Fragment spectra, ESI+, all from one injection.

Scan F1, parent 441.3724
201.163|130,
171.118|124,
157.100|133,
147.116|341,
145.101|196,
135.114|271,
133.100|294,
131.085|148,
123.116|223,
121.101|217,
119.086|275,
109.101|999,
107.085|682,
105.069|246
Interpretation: Ion formula C30H49O2+; adduct and structure open. (p = 1.00). Eluted at 16.2 min.
Peak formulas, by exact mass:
201.163 C15H21+
157.100 C12H13+
147.116 C11H15+
145.101 C11H13+
131.085 C10H11+
123.116 C9H15+
109.101 C8H13+
107.085 C8H11+
105.069 C8H9+

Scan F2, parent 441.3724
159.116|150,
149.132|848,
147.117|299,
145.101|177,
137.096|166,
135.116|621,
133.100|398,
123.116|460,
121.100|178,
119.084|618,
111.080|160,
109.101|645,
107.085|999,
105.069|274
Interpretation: Ion formula C30H49O2+; adduct and structure open. (p = 1.00). Eluted at 16.0 min.
Peak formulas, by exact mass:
159.116 C12H15+
149.132 C11H17+
147.117 C11H15+
145.101 C11H13+
137.096 C9H13O+
135.116 C10H15+
123.116 C9H15+
119.084 C9H11+
111.080 C7H11O+
109.101 C8H13+
107.085 C8H11+
105.069 C8H9+

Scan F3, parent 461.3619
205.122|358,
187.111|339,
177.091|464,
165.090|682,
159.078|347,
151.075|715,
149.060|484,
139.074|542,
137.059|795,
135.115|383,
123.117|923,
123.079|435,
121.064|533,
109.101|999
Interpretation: Ion formula C29H49O4+; adduct and structure open. (p = 0.93). Eluted at 16.4 min.
Peak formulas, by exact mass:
205.122 C13H17O2+
187.111 C13H15O+
177.091 C11H13O2+
165.090 C10H13O2+
151.075 C9H11O2+
149.060 C9H9O2+
137.059 C8H9O2+
123.117 C9H15+
121.064 C8H9O+
109.101 C8H13+

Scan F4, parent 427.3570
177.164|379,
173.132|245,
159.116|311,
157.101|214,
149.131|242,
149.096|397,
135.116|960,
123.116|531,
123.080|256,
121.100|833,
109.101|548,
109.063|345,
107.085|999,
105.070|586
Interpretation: C29H47O2+; most likely C29H46O2 as [M+H]+. No structure assigned. (p = 0.92). Eluted at 15.9 min.
Peak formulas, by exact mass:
177.164 C13H21+
173.132 C13H17+
159.116 C12H15+
157.101 C12H13+
149.131 C11H17+
149.096 C10H13O+
135.116 C10H15+
123.116 C9H15+
123.080 C8H11O+
109.101 C8H13+
109.063 C7H9O+
107.085 C8H11+
105.070 C8H9+
Structure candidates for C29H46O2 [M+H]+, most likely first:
15% CC1(C)CCC2(C)CCC3C(=CC(=O)C4C3(C)CCC3C(C)(C)C(O)CCC34C)C2C1
7% CC1CCC2(C)C(=O)C=C3C(CCC4C3(C)CCC3C(C)(C)C(O)CCC43C)C2C1C
5% CCC12CCC3C(CCC4C3(C)CCC3C(C)C(O)CCC34C)C1=C(C(C)C)C(=O)C2
73% none of these

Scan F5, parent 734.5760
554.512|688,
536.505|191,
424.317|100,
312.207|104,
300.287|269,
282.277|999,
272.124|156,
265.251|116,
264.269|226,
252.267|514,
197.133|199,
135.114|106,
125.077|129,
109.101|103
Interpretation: C40H80NO10+; most likely C40H79NO10 as [M+H]+. No structure assigned. Class: Sphingolipids. (p = 0.94). Eluted at 17.6 min.
Peak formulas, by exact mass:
554.512 C34H68NO4+ (C6H12O6 lost)
312.207 C21H28O2+•
300.287 C18H38NO2+
282.277 C18H36NO+
272.124 C13H20O6+•
265.251 C18H33O+
264.269 C18H34N+
252.267 C17H34N+
109.101 C8H13+

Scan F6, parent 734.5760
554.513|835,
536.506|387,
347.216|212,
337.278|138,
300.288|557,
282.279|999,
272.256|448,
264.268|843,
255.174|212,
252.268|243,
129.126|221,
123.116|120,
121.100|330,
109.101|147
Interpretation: C40H80NO10+; most likely C40H79NO10 as [M+H]+. No structure assigned. Class: Sphingolipids. (p = 0.92). Eluted at 17.6 min.
Peak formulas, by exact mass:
554.513 C34H68NO4+ (C6H12O6 lost)
300.288 C18H38NO2+
282.279 C18H36NO+
264.268 C18H34N+
255.174 C18H23O+
252.268 C17H34N+
129.126 C8H17O+
123.116 C9H15+
109.101 C8H13+

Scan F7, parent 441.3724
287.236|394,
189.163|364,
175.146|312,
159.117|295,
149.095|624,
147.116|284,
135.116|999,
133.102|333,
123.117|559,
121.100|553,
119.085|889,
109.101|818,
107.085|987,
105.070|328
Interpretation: Ion formula C30H49O2+; adduct and structure open. (p = 1.00). Eluted at 16.1 min.
Peak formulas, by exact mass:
287.236 C20H31O+ (C10H18O lost)
189.163 C14H21+
159.117 C12H15+
149.095 C10H13O+
147.116 C11H15+
135.116 C10H15+
123.117 C9H15+
119.085 C9H11+
109.101 C8H13+
107.085 C8H11+
105.070 C8H9+

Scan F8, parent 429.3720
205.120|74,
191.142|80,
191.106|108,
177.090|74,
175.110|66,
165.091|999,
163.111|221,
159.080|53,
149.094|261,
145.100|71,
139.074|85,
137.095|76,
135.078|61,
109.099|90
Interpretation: Ion formula C29H49O2+; adduct and structure open. Class: Prenol lipids. (p = 0.98). Eluted at 17.6 min.
Peak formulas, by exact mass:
191.142 C13H19O+
191.106 C12H15O2+
177.090 C11H13O2+
175.110 C12H15O+
165.091 C10H13O2+
163.111 C11H15O+
159.080 C11H11O+
145.100 C11H13+
137.095 C9H13O+
Structure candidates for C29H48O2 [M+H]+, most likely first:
26% Cc1c(C)c2c(c(C)c1O)CCC(C)(C=CCC(C)CCCC(C)CCCC(C)C)O2
74% none of these

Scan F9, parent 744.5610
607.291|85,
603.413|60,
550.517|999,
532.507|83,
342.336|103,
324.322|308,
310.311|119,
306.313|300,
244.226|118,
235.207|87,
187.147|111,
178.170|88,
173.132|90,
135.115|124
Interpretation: Ion formula C41H78NO10+; adduct and structure open. Class: Sphingolipids. (p = 0.97). Eluted at 17.4 min.
Peak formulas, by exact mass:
550.517 C35H68NO3+ (C6H10O7 lost)
532.507 C35H66NO2+
342.336 C21H44NO2+
310.311 C20H40NO+
306.313 C21H40N+
244.226 C14H30NO2+
187.147 C14H19+
173.132 C13H17+

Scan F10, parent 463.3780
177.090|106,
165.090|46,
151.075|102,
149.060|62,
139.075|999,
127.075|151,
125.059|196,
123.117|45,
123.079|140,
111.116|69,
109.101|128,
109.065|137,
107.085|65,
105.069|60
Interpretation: C29H51O4+; most likely C29H50O4 as [M+H]+. No structure assigned. (p = 0.88). Eluted at 16.7 min.
Peak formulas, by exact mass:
177.090 C11H13O2+
165.090 C10H13O2+
151.075 C9H11O2+
149.060 C9H9O2+
139.075 C8H11O2+
127.075 C7H11O2+
125.059 C7H9O2+
123.079 C8H11O+
111.116 C8H15+
109.101 C8H13+
109.065 C7H9O+
107.085 C8H11+
105.069 C8H9+
Structure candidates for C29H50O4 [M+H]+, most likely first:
11% Alpha-Tocospiro A, CC(=O)C1(O)C(C)=C(C)C(=O)C12CCC(C)(CCCC(C)CCCC(C)CCCC(C)C)O2
6% CC1=C2CCC(C)(CCCC(C)CCCC(C)CCCC(C)C)OC23OC3(C)C(C)(O)C1=O
83% none of these

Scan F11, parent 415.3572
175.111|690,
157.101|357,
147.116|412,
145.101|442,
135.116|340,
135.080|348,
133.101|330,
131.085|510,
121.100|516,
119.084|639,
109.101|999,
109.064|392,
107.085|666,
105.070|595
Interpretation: Ion formula probably C28H47O2+. (p = 0.87). Eluted at 16.6 min.
Peak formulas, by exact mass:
175.111 C12H15O+
157.101 C12H13+
147.116 C11H15+
145.101 C11H13+
135.116 C10H15+
135.080 C9H11O+
131.085 C10H11+
119.084 C9H11+
109.101 C8H13+
109.064 C7H9O+
107.085 C8H11+
105.070 C8H9+
Structure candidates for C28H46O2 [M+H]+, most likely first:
19% Cholesterol Formate, CC(C)CCCC(C)C1CCC2C3CC=C4CC(OC=O)CCC4(C)C3CCC12C
81% none of these

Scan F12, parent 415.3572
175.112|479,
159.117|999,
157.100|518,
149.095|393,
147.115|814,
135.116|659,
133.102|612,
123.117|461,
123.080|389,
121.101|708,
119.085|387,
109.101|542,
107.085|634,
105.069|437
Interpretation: Ion formula C28H47O2+; adduct and structure open. (p = 0.97). Eluted at 16.6 min.
Peak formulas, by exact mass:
159.117 C12H15+
157.100 C12H13+
149.095 C10H13O+
147.115 C11H15+
135.116 C10H15+
123.117 C9H15+
123.080 C8H11O+
119.085 C9H11+
109.101 C8H13+
107.085 C8H11+
105.069 C8H9+
Structure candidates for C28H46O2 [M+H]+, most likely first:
10% Cholesterol Formate, CC(C)CCCC(C)C1CCC2C3CC=C4CC(OC=O)CCC4(C)C3CCC12C
5% CC(CCCC(C)(C)C)C1CCC2C3C(=O)C=C4CC(O)CCC4(C)C3CCC12C
3% CC(=O)OC1CCC2(C)C(=CC3C2CCC2(C)C(C(C)CCCC(C)C)CCC32)C1
82% none of these

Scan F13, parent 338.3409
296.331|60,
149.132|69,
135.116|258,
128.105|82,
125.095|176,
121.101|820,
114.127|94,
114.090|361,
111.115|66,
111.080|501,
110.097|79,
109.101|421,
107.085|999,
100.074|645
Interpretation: Level 3: C22H43NO | [M+H]+ | FA 22:1 amide or isomer. (fatty acid amide). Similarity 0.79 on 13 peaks. Eluted at 16.4 min.
Peak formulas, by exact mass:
296.331 C20H42N+ (C2H2O lost)
149.132 C11H17+ (C11H27NO lost)
135.116 C10H15+
125.095 C8H13O+
114.090 C6H12NO+
111.080 C7H11O+
109.101 C8H13+
107.085 C8H11+
100.074 C5H10NO+

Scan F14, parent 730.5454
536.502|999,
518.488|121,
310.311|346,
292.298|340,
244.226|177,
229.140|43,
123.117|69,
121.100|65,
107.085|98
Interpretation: C40H76NO10+; most likely C40H75NO10 as [M+H]+. No structure assigned. Class: Sphingolipids. (p = 0.93). Eluted at 16.8 min.
Peak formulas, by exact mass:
536.502 C34H66NO3+ (C6H10O7 lost)
518.488 C34H64NO2+
310.311 C20H40NO+
292.298 C20H38N+
244.226 C14H30NO2+
123.117 C9H15+
107.085 C8H11+
Structure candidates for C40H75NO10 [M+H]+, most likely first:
45% CCCCCCC=CCCCCCCCCCC(O)C(COC1OC(C(=O)O)C(O)C(O)C1O)NC(=O)C(O)CCCCCCCCCCCC
55% none of these

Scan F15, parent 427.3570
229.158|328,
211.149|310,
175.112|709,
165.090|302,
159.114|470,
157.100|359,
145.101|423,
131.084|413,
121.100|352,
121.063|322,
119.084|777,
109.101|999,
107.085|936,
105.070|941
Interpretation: Ion formula C29H47O2+; adduct and structure open. (p = 0.98). Eluted at 16.7 min.
Peak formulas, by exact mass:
229.158 C16H21O+ (C13H26O lost)
175.112 C12H15O+
165.090 C10H13O2+
157.100 C12H13+
145.101 C11H13+
119.084 C9H11+
109.101 C8H13+
107.085 C8H11+
105.070 C8H9+

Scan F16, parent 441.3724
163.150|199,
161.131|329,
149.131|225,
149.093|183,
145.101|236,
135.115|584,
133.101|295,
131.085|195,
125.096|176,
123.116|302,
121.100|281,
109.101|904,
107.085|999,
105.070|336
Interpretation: Ion formula C30H49O2+; adduct and structure open. (p = 1.00). Eluted at 16.3 min.
Peak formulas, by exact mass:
149.131 C11H17+
145.101 C11H13+
131.085 C10H11+
125.096 C8H13O+
123.116 C9H15+
109.101 C8H13+
107.085 C8H11+
105.070 C8H9+

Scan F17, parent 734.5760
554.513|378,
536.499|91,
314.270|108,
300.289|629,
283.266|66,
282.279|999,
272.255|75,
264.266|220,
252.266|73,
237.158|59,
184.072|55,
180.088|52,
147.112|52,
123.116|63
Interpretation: C40H80NO10+; most likely C40H79NO10 as [M+H]+. No structure assigned. Class: Sphingolipids. (p = 0.94). Eluted at 17.6 min.
Peak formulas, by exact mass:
554.513 C34H68NO4+ (C6H12O6 lost)
536.499 C34H66NO3+ (C6H14O7 lost)
300.289 C18H38NO2+
282.279 C18H36NO+
264.266 C18H34N+
252.266 C17H34N+
123.116 C9H15+

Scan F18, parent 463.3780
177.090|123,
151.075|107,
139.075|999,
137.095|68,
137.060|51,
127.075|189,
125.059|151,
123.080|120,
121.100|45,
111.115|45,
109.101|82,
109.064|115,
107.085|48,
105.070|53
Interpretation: Ion formula C29H51O4+; adduct and structure open. (p = 0.95). Eluted at 16.6 min.
Peak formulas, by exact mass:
177.090 C11H13O2+
151.075 C9H11O2+
139.075 C8H11O2+
137.095 C9H13O+
137.060 C8H9O2+
127.075 C7H11O2+
125.059 C7H9O2+
123.080 C8H11O+
109.101 C8H13+
109.064 C7H9O+
107.085 C8H11+
105.070 C8H9+

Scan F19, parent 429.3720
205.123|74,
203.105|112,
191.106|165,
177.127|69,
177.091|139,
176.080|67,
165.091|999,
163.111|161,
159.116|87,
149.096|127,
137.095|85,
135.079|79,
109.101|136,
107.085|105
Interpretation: Ion formula C29H49O2+; adduct and structure open. Class: Prenol lipids. (p = 0.98). Eluted at 17.5 min.
Peak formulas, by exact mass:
205.123 C13H17O2+
203.105 C13H15O2+
191.106 C12H15O2+
177.127 C12H17O+
177.091 C11H13O2+
165.091 C10H13O2+
163.111 C11H15O+
159.116 C12H15+
149.096 C10H13O+
137.095 C9H13O+
135.079 C9H11O+
109.101 C8H13+
107.085 C8H11+
Structure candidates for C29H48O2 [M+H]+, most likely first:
26% Cc1c(C)c2c(c(C)c1O)CCC(C)(C=CCC(C)CCCC(C)CCCC(C)C)O2
74% none of these

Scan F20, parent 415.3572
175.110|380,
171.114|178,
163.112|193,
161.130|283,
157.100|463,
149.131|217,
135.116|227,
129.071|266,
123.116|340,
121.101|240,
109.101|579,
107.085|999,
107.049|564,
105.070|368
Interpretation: C28H47O2+; most likely C28H46O2 as [M+H]+. No structure assigned. Class: Steroids and steroid derivatives. (p = 0.95). Eluted at 16.6 min.
Peak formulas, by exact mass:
175.110 C12H15O+
163.112 C11H15O+
157.100 C12H13+
149.131 C11H17+
135.116 C10H15+
123.116 C9H15+
109.101 C8H13+
107.085 C8H11+
107.049 C7H7O+
105.070 C8H9+

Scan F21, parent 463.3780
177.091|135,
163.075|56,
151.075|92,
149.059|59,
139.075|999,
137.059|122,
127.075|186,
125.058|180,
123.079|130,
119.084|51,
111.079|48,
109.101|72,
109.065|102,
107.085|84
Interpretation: Ion formula C29H51O4+; adduct and structure open. (p = 0.95). Eluted at 16.7 min.
Peak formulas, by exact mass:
177.091 C11H13O2+
163.075 C10H11O2+
151.075 C9H11O2+
149.059 C9H9O2+
139.075 C8H11O2+
137.059 C8H9O2+
127.075 C7H11O2+
125.058 C7H9O2+
123.079 C8H11O+
119.084 C9H11+
109.101 C8H13+
109.065 C7H9O+
107.085 C8H11+

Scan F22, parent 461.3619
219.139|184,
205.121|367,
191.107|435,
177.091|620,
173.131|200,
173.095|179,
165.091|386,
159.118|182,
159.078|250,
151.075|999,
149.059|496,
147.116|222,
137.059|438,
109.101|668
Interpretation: Ion formula C29H49O4+; adduct and structure open. (p = 0.93). Eluted at 16.3 min.
Peak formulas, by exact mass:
205.121 C13H17O2+
177.091 C11H13O2+
173.131 C13H17+
173.095 C12H13O+
165.091 C10H13O2+
151.075 C9H11O2+
149.059 C9H9O2+
147.116 C11H15+
137.059 C8H9O2+
109.101 C8H13+

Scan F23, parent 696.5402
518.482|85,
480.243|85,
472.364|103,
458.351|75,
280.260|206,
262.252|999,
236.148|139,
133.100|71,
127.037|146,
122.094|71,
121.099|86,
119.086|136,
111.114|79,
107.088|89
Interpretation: Ion formula C40H74NO8+; adduct and structure open. Class: Sphingolipids. (p = 1.00). Eluted at 17.4 min.
Peak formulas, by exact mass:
472.364 C26H50NO6+
262.252 C18H32N+
236.148 C10H22NO5+
119.086 C9H11+

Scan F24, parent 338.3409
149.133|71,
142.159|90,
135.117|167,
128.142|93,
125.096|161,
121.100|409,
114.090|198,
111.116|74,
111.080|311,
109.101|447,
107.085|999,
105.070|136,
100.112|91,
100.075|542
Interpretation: C22H43NO, [M+H]+: FA 22:1 amide or an isomer (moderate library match). Double-bond position and branching are not determined. (fatty acid amide). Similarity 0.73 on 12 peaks. Eluted at 16.5 min.
Peak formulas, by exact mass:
135.117 C10H15+
125.096 C8H13O+
111.080 C7H11O+
109.101 C8H13+
107.085 C8H11+
100.075 C5H10NO+

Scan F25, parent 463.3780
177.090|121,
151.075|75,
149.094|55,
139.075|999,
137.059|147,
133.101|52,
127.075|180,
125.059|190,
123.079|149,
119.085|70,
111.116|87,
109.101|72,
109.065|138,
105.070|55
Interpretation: C29H51O4+; most likely C29H50O4 as [M+H]+. No structure assigned. (p = 0.88). Eluted at 16.6 min.
Peak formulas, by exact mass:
177.090 C11H13O2+
151.075 C9H11O2+
139.075 C8H11O2+
137.059 C8H9O2+
127.075 C7H11O2+
125.059 C7H9O2+
123.079 C8H11O+
119.085 C9H11+
111.116 C8H15+
109.101 C8H13+
109.065 C7H9O+
105.070 C8H9+
Structure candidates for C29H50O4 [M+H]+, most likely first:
11% Alpha-Tocospiro A, CC(=O)C1(O)C(C)=C(C)C(=O)C12CCC(C)(CCCC(C)CCCC(C)CCCC(C)C)O2
6% CC1=C2CCC(C)(CCCC(C)CCCC(C)CCCC(C)C)OC23OC3(C)C(C)(O)C1=O
83% none of these

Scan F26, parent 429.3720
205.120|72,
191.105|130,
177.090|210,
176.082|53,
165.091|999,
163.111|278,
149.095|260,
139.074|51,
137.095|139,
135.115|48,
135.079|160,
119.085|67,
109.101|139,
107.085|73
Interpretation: Ion formula C29H49O2+; adduct and structure open. Class: Prenol lipids. (p = 0.96). Eluted at 17.6 min.
Peak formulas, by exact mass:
191.105 C12H15O2+
177.090 C11H13O2+
165.091 C10H13O2+
163.111 C11H15O+
149.095 C10H13O+
137.095 C9H13O+
119.085 C9H11+
109.101 C8H13+
107.085 C8H11+
Structure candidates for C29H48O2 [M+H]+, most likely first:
30% C=C(C)CCCC(C)CCCC(C)CCCC1(C)CCc2c(C)c(O)c(C)c(C)c2O1
3% C=C(C)C(CCC(C)CCCC(C)C)CCC1(C)CCc2c(C)c(O)c(C)c(C)c2O1
67% none of these

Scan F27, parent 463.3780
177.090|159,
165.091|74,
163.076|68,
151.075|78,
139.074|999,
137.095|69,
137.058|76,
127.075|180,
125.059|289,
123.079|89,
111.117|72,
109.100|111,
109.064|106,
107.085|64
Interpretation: Ion formula C29H51O4+; adduct and structure open. (p = 0.95). Eluted at 16.8 min.
Peak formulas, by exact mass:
177.090 C11H13O2+
165.091 C10H13O2+
163.076 C10H11O2+
151.075 C9H11O2+
139.074 C8H11O2+
137.095 C9H13O+
137.058 C8H9O2+
127.075 C7H11O2+
125.059 C7H9O2+
111.117 C8H15+
109.100 C8H13+
109.064 C7H9O+
107.085 C8H11+

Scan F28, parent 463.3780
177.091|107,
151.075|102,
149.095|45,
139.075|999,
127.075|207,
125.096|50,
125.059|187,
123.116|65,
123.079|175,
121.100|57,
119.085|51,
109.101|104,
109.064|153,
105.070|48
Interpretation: Ion formula C29H51O4+; adduct and structure open. (p = 0.95). Eluted at 16.7 min.
Peak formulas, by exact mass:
177.091 C11H13O2+
151.075 C9H11O2+
149.095 C10H13O+
139.075 C8H11O2+
127.075 C7H11O2+
125.096 C8H13O+
125.059 C7H9O2+
123.116 C9H15+
123.079 C8H11O+
119.085 C9H11+
109.101 C8H13+
109.064 C7H9O+
105.070 C8H9+

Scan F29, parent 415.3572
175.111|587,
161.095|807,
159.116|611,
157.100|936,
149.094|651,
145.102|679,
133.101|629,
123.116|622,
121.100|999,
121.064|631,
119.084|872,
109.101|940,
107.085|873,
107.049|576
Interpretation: C28H47O2+; most likely C28H46O2 as [M+H]+. No structure assigned. Class: Steroids and steroid derivatives. (p = 0.94). Eluted at 16.6 min.
Peak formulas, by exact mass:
175.111 C12H15O+
161.095 C11H13O+
159.116 C12H15+
157.100 C12H13+
123.116 C9H15+
121.064 C8H9O+
119.084 C9H11+
109.101 C8H13+
107.085 C8H11+
107.049 C7H7O+

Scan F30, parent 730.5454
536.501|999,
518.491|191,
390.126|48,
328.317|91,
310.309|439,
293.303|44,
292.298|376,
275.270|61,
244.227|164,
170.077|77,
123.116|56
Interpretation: C40H76NO10+; most likely C40H75NO10 as [M+H]+. No structure assigned. Class: Sphingolipids. (p = 0.92). Eluted at 16.8 min.
Peak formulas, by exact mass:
536.501 C34H66NO3+ (C6H10O7 lost)
518.491 C34H64NO2+
310.309 C20H40NO+
292.298 C20H38N+
244.227 C14H30NO2+
123.116 C9H15+
Structure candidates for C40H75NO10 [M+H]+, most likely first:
45% CCCCCCC=CCCCCCCCCCC(O)C(COC1OC(C(=O)O)C(O)C(O)C1O)NC(=O)C(O)CCCCCCCCCCCC
55% none of these

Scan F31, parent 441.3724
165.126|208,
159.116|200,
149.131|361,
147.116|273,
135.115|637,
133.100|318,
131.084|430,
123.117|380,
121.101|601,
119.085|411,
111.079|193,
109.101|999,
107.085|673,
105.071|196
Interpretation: Ion formula C30H49O2+; adduct and structure open. (p = 1.00). Eluted at 15.9 min.
Peak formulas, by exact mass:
159.116 C12H15+
149.131 C11H17+
147.116 C11H15+
123.117 C9H15+
119.085 C9H11+
109.101 C8H13+
107.085 C8H11+

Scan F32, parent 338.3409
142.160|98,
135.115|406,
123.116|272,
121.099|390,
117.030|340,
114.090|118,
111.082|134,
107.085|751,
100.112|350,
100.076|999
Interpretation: Ion formula C22H44NO+; adduct and structure open. (p = 0.92). Eluted at 16.5 min.
Peak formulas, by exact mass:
123.116 C9H15+
107.085 C8H11+
100.112 C6H14N+
100.076 C5H10NO+

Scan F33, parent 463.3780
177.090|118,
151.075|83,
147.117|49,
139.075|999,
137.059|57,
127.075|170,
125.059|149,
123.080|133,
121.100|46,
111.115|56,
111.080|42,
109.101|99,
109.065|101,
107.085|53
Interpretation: Ion formula C29H51O4+; adduct and structure open. (p = 0.95). Eluted at 16.6 min.
Peak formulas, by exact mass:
177.090 C11H13O2+
151.075 C9H11O2+
147.117 C11H15+
139.075 C8H11O2+
137.059 C8H9O2+
127.075 C7H11O2+
125.059 C7H9O2+
123.080 C8H11O+
111.080 C7H11O+
109.101 C8H13+
109.065 C7H9O+
107.085 C8H11+

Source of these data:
Organism: Oldenlandia diffusa
Mass spectrometer: 6545 Q-TOF LC/MS
Preparation in this study: 50% ethanol extract; LC-Q-TOF (Agilent 6545), positive ion mode, data-dependent acquisition.
Study design: Herbal medicine extract of Oldenlandia diffusa (BHSSC) was prepared with 50% ethanol and profiled by LC-Q-TOF in positive ion mode. Five replicate data-dependent acquisition runs are provided with no comparison groups.
Sample: material: herbal medicine (traditional Chinese medicine) extract; extract: 50% ethanol
Data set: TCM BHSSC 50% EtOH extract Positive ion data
